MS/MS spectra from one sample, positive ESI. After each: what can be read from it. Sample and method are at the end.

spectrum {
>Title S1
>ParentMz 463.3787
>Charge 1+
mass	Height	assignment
57.0707	32	C4H9+
69.0706	17	C5H9+
71.0862	33	C5H11+
81.0704	11	C6H9+
83.0861	18	C6H11+
85.1017	23	C6H13+
95.0861	14	C7H11+
97.1016	12	C7H13+
109.0650	11	C7H9O+
109.1016	8	C8H13+
111.1172	10	C8H15+
123.0805	13	C8H11O+
125.0598	11	C7H9O2+
127.0754	63	C7H11O2+
139.0753	100	C8H11O2+
151.0754	8	C9H11O2+
177.0907	20	C11H13O2+
319.2990	17	C22H39O+ loss of C7H12O3
347.3307	27	C24H43O+ loss of C5H8O3
417.3723	27	C28H49O2+ loss of CH2O2
445.3677	49	C29H49O3+ loss of H2O
463.3785	41	C29H51O4+ (precursor)
}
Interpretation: Ion formula C29H51O4+; adduct and structure open. Estimated probability 0.98. Eluted at 7.4 min.

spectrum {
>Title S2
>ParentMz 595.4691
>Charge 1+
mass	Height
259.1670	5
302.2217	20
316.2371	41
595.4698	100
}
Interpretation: Unassigned. Eluted at 8.1 min.

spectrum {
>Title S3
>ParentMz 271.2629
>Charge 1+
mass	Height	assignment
52.0281	6
55.0552	7	C4H7+
57.0344	6	C3H5O+
57.0707	50	C4H9+
69.0708	26	C5H9+
71.0864	32	C5H11+
77.0981	7
81.0707	8	C6H9+ loss of C11H26O2
83.0867	12
85.1020	14	C6H13+ loss of C11H22O2
89.0604	7
95.0863	9	C7H11+ loss of C10H24O2
97.1016	9	C7H13+ loss of C10H22O2
103.0763	30	C5H11O2+ loss of C12H24
117.0917	25	C6H13O2+ loss of C11H22
143.0468	8
271.2630	100	C17H35O2+ (precursor)
}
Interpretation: Ion C17H35O2+, likely [M+H]+ of C17H34O2; structure open. Class: Fatty Acyls. Estimated probability 0.95. Eluted at 7.4 min.
Structure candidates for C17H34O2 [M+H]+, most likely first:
Methyl hexadecanoate, CCCCCCCCCCCCCCCC(=O)OC: 0.37
not listed: 0.63

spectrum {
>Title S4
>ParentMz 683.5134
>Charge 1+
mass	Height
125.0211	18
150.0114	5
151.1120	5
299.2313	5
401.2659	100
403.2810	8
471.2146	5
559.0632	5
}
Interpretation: No confident match or formula. Eluted at 8.4 min.

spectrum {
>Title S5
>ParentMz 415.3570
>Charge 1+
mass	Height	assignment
57.0707	6	C4H9+
69.0705	5	C5H9+
71.0863	7	C5H11+
81.0706	6	C6H9+
95.0860	7	C7H11+
109.1017	6	C8H13+
151.0753	100	C9H11O2+
165.0907	7	C10H13O2+
177.0908	42	C11H13O2+
191.1068	32	C12H15O2+
205.1219	22	C13H17O2+
397.3821	5
415.3581	6	C28H47O2+ (precursor)
}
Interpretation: Best ion formula, uncertain: C28H47O2+. Estimated probability 0.58. Eluted at 7.6 min.

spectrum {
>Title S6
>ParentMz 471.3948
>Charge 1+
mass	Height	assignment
57.0709	4	C4H9+
95.0863	5	C7H11+
130.0654	7	C9H8N+
159.0917	100	C10H11N2+
160.0757	96	C10H10NO+
177.1022	49	C10H13N2O+
453.3829	17	C30H49N2O+ loss of H2O
457.0761	4
471.3966	19	C30H51N2O2+ (precursor)
}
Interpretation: [M+H]+ of C30H50N2O2. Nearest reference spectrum N-arachinoyl-5-hydroxytryptamide, CCCCCCCCCCCCCCCCCCCC(=O)NCCc1c[nH]c2ccc(O)cc12; the fit is partial, so an isomer is as likely. Chain isomers are possible. Eluted at 7.5 min.

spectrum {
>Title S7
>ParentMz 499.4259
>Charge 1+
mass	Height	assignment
84.0452	7	C4H6NO+
130.0654	10	C9H8N+
132.0808	9	C9H10N+
142.1828	4
159.0916	88	C10H11N2+
160.0756	100	C10H10NO+
177.1022	53	C10H13N2O+
315.8756	4
481.4140	18	C32H53N2O+ loss of H2O
481.4755	6
499.4258	12	C32H55N2O2+ (precursor)
}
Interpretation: C32H54N2O2, seen as [M+H]+. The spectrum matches N-behenoyl-5-hydroxytryptamide, CCCCCCCCCCCCCCCCCCCCCC(=O)NCCc1c[nH]c2ccc(O)cc12 (MSI level 2). Chain isomers are possible. Compound class: Organoheterocyclic compounds > Indoles and derivatives. Eluted at 7.8 min.

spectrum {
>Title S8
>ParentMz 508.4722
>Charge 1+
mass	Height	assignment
82.0655	4	C5H8N+
224.2371	20	C15H30N+
236.2372	100	C16H30N+
254.2476	11	C16H32NO+
478.4617	5	C31H60NO2+ loss of CH2O
490.4558	6
}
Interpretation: Ion formula C32H62NO3+; adduct and structure open. Class: Sphingolipids. Estimated probability 1.00. Eluted at 7.7 min.

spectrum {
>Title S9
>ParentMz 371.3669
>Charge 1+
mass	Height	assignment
67.0552	17	C5H7+
69.0709	17	C5H9+
81.0704	60	C6H9+
83.0860	27	C6H11+
93.0707	15	C7H9+
95.0859	100	C7H11+
97.1021	16	C7H13+
107.0862	12	C8H11+
109.1015	71	C8H13+
111.1177	17	C8H15+
121.1011	36	C9H13+
123.1168	38	C9H15+
135.1167	42	C10H15+
137.1331	18	C10H17+
149.1325	51	C11H17+
151.1482	11	C11H19+
163.1483	22	C12H19+
177.1628	21
189.1642	12	C14H21+ loss of C13H26
203.1803	13	C15H23+ loss of C12H24
207.2115	12	C15H27+ loss of C12H20
371.3673	97	C27H47+ (precursor)
}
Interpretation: Ion formula C27H47+; adduct and structure open. Class: Steroids and steroid derivatives. Estimated probability 1.00. Eluted at 8.4 min.

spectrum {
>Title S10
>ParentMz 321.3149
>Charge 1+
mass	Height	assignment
55.0549	15	C4H7+
57.0706	20	C4H9+
67.0549	34	C5H7+
69.0705	49	C5H9+
71.0860	10	C5H11+
79.0546	9	C6H7+
81.0704	62	C6H9+
83.0862	43	C6H11+
85.1013	13	C6H13+
87.0444	15
93.0704	18	C7H9+
95.0861	54	C7H11+
97.1017	41	C7H13+
107.0859	18	C8H11+
109.1014	37	C8H13+
111.1170	19	C8H15+
113.0601	13
121.1013	18	C9H13+
123.1169	16	C9H15+ loss of C13H26O
135.1169	12	C10H15+ loss of C12H26O
303.3048	22	C22H39+ loss of H2O
321.3147	100	C22H41O+ (precursor)
}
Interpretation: Ion formula C22H41O+; adduct and structure open. Class: Fatty Acyls. Estimated probability 1.00. Eluted at 7.3 min.

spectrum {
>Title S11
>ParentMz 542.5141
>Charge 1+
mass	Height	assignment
57.0706	5	C4H9+
60.0451	22	C2H6NO+
67.0549	5	C5H7+
69.0706	10	C5H9+
81.0704	11	C6H9+
83.0861	13	C6H11+
83.9426	4
91.9243	6
95.0252	4
95.0860	19	C7H11+
97.1020	6	C7H13+
109.1016	8	C8H13+
193.8795	5
252.2690	43	C17H34N+
270.2788	43	C17H36NO+
272.2578	16	C16H34NO2+
506.4904	12
518.5651	5
524.5030	100	C33H66NO3+ loss of H2O
}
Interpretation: Ion C33H68NO4+, likely [M+H]+ of C33H67NO4; structure open. Class: Sphingolipids. Estimated probability 0.96. Eluted at 8.1 min.

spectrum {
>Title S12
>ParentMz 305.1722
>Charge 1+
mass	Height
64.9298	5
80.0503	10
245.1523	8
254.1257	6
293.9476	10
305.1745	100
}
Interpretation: Unassigned. Eluted at 7.5 min.

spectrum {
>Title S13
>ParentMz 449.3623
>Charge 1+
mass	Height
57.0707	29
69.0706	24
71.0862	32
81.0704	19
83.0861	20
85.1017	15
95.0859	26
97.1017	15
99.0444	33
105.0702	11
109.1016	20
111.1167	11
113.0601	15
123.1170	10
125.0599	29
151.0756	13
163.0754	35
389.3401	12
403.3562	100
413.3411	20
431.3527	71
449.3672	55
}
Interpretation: Unknown. Eluted at 7.3 min.

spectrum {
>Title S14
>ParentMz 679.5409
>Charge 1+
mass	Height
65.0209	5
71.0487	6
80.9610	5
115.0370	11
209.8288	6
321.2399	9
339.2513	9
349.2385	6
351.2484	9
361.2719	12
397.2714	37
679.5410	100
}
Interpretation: No annotation. Eluted at 8.4 min.

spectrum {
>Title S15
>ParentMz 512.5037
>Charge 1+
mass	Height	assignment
57.0706	5	C4H9+
60.0452	31	C2H6NO+
67.0549	12	C5H7+
69.0705	8	C5H9+
70.0658	5	C4H8N+
81.0704	13	C6H9+
83.0863	8	C6H11+
95.0860	22	C7H11+
97.1015	6	C7H13+
109.1015	9	C8H13+
240.2690	7	C16H34N+
242.2477	37	C15H32NO+
252.2685	34	C17H34N+
270.2791	56	C17H36NO+
284.2954	6	C18H38NO+
288.2896	6	C17H38NO2+
334.8947	4
341.7929	4
417.4645	4
476.4810	11
494.4924	100	C32H64NO2+ loss of H2O
512.5026	8	C32H66NO3+ (precursor)
}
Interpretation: Ion C32H66NO3+, likely [M+H]+ of C32H65NO3; structure open. Class: Sphingolipids. Estimated probability 0.98. Eluted at 8.0 min.

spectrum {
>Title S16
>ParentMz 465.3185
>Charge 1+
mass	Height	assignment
55.0549	1	C4H7+
57.0706	1	C4H9+
67.0549	7	C5H7+
69.0705	4	C5H9+
81.0704	11	C6H9+
83.0109	1	C2H4NaO2+
83.0861	4	C6H11+
95.0859	13	C7H11+
97.1016	5	C7H13+
109.1014	7	C8H13+
111.1169	2	C8H15+
123.1171	4	C9H15+
405.2971	28	C23H42NaO4+ loss of C2H4O2
465.3181	100	C25H46NaO6+ (precursor)
}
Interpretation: Ion C25H46NaO6+, likely [M+Na]+ of C25H46O6; structure open. Estimated probability 0.99. Eluted at 7.3 min.
Structure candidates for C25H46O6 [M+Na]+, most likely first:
CCCCCCCCCCCCCCCCC(OC(C)=O)C(COC(C)=O)OC(C)=O (in silico): 0.09
not listed: 0.91

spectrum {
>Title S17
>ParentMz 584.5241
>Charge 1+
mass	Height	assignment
55.0550	4	C4H7+
60.0451	18	C2H6NO+
67.0548	9	C5H7+
69.0704	10	C5H9+
70.0656	7	C4H8N+
71.0859	5	C5H11+
81.0703	12	C6H9+
83.0861	13	C6H11+
95.0863	21	C7H11+
97.1015	12	C7H13+
109.1014	12	C8H13+
111.1167	5	C8H15+
123.1161	5	C9H15+
179.8064	5
185.9134	5
240.2693	6	C16H34N+
252.2682	67	C17H34N+
270.2796	43	C17H36NO+
272.2588	16	C16H34NO2+
506.4914	14
524.5035	100	C33H66NO3+ loss of C2H4O2
566.5129	32	C35H68NO4+ loss of H2O
}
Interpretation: Ion C35H70NO5+, likely [M+H]+ of C35H69NO5; structure open. Estimated probability 0.99. Eluted at 8.3 min.

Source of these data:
Species: Homo sapiens
MS platform: Q Exactive
Time: visit T1
Clinical group: rheumatoid arthritis
Material: feces
Method: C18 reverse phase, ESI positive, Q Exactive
Treatment: anti-inflammatory diet
Extract: methanol-water (1:1)
Data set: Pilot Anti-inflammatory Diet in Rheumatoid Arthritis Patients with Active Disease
